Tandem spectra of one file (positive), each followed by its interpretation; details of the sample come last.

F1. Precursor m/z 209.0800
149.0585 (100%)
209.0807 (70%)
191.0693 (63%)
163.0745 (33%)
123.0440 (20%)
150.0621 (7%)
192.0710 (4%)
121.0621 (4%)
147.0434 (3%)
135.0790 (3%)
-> Ion formula C11H13O4+; adduct and structure open. Confidence 1.00. tR 2.2 min.
Annotated peaks: m/z 123.0440 C7H7O2+ loss of C4H6O2; m/z 149.0585 C9H9O2+ loss of C2H4O2; m/z 163.0745 C10H11O2+ loss of CH2O2; m/z 191.0693 C11H11O3+ loss of H2O; m/z 209.0807 C11H13O4+ precursor

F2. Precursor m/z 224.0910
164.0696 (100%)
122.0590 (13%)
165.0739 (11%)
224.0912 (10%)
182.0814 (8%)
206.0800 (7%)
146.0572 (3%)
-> C11H14NO4+; most likely C11H13NO4 as [M+H]+. No structure assigned. Likely class: Phenylpropanoic acids. Confidence 0.99. tR 2.4 min.
Structure candidates for C11H13NO4 [M+H]+, most likely first: 3-(3-acetamido-4-hydroxyphenyl)propanoic acid, CC(=O)Nc1cc(CCC(=O)O)ccc1O (26%); none of these (74%)
Annotated peaks: m/z 122.0590 C7H8NO+; m/z 164.0696 C9H10NO2+ loss of C2H4O2; m/z 206.0800 C11H12NO3+ loss of H2O; m/z 224.0912 C11H14NO4+ precursor

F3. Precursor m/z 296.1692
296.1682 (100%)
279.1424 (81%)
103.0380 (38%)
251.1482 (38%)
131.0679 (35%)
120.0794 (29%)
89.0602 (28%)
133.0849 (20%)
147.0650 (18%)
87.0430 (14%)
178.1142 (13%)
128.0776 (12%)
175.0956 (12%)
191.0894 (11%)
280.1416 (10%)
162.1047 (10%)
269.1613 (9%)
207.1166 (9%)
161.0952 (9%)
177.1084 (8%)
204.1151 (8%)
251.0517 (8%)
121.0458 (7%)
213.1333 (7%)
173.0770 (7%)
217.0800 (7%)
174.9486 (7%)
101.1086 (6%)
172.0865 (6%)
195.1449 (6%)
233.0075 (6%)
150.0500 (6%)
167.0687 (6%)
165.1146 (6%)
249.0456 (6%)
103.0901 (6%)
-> Ion formula C12H26NO7+; adduct and structure open. Confidence 0.98. tR 2.4 min.
Annotated peaks: m/z 87.0430 C4H7O2+; m/z 89.0602 C4H9O2+; m/z 103.0380 C4H7O3+; m/z 133.0849 C6H13O3+; m/z 147.0650 C6H11O4+; m/z 161.0952 C11H13O+; m/z 167.0687 C9H11O3+; m/z 175.0956 C8H15O4+; m/z 191.0894 C8H15O5+; m/z 251.1482 C11H23O6+ loss of CH3NO; m/z 279.1424 C12H23O7+ loss of NH3; m/z 296.1682 C12H26NO7+ precursor

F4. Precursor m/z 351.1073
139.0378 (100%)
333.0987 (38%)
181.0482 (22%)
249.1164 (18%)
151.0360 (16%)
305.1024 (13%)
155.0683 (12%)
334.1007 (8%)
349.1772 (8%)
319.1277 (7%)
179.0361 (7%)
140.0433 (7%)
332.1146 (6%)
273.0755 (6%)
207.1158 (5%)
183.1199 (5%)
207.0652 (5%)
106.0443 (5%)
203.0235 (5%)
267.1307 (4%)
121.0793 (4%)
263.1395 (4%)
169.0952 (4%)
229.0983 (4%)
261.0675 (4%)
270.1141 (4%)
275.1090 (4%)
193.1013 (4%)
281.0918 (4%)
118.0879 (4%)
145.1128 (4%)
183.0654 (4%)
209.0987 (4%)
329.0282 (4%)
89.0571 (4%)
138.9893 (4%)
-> Ion formula C17H19O8+; adduct and structure open. Confidence 0.96. tR 2.7 min.
Annotated peaks: m/z 139.0378 C7H7O3+; m/z 181.0482 C9H9O4+; m/z 273.0755 C15H13O5+ loss of C2H6O3

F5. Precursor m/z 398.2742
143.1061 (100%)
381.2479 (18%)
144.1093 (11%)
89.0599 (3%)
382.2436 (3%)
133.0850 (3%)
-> C18H40NO8+; most likely C18H36O8 as [M+NH4]+. No structure assigned. Confidence 0.98. tR 4.1 min.
Structure candidates for C18H36O8 [M+NH4]+, most likely first: CCCCCC(=O)OCCOCCOCCOCCOCCOCCO (16%); none of these (84%)
Annotated peaks: m/z 143.1061 C8H15O2+; m/z 381.2479 C18H37O8+ loss of NH3

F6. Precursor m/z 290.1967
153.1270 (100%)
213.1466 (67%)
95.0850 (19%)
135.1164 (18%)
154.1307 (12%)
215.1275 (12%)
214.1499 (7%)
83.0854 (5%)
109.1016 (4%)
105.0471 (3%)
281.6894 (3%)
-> C14H28NO5+; most likely C14H24O5 as [M+NH4]+. No structure assigned. Confidence 0.96. tR 4.3 min.
Annotated peaks: m/z 83.0854 C6H11+; m/z 95.0850 C7H11+; m/z 135.1164 C10H15+; m/z 153.1270 C10H17O+; m/z 213.1466 C12H21O3+ loss of C2H7NO2; m/z 215.1275 C11H19O4+ loss of C3H9NO

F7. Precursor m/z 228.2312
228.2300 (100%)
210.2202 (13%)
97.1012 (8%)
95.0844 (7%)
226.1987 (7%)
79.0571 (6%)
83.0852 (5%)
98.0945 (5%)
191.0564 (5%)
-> Ion formula C14H30NO+; adduct and structure open. Confidence 0.96. tR 7.2 min.
Annotated peaks: m/z 83.0852 C6H11+; m/z 95.0844 C7H11+; m/z 97.1012 C7H13+; m/z 210.2202 C14H28N+ loss of H2O; m/z 228.2300 C14H30NO+ precursor

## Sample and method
Sample origin: Homo sapiens
MS platform: maXis impact HD
Method: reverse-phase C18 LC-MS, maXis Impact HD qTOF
Extract: 90% ethanol-water
Material: stool (fecal swab)
Study: American Gut Phase 1 - Metabolomics
